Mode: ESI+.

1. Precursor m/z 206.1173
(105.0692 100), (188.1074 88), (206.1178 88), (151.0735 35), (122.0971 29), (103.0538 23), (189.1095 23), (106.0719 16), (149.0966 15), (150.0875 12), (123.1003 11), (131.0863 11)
Ion C12H16NO2+, likely [M+H]+ of C12H15NO2; structure open. RT = 2.8 min.
Candidates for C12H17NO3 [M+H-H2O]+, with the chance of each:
- O=C(CC(O)CO)NCCc1ccccc1 (in silico), p=12%
- none of these, p=88%

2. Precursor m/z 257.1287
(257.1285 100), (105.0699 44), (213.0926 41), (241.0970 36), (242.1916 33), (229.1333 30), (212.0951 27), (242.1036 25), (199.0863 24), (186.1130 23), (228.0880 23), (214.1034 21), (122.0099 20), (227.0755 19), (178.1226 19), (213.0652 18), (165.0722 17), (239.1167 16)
Ion formula C15H17N2O2+; adduct and structure open. RT = 2.9 min

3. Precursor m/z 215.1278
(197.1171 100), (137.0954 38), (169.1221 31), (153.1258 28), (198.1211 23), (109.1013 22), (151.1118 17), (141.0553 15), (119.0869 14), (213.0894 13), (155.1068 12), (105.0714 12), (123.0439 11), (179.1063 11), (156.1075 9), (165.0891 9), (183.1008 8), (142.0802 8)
Ion C11H19O4+, likely [M+H]+ of C11H18O4; structure open. RT = 2.9 min

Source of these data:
Species: Cyanobacteria
Acquired on: maXis
Study design: A library of fractions from cyanobacterial collections was profiled by LC-MS/MS for natural product discovery on plates 32, 33 and 34. Runs are fractions of different collections plus solvent blanks; no experimental groups are compared.
Study: Cyanobacteria Plate 32 33 34
MassIVE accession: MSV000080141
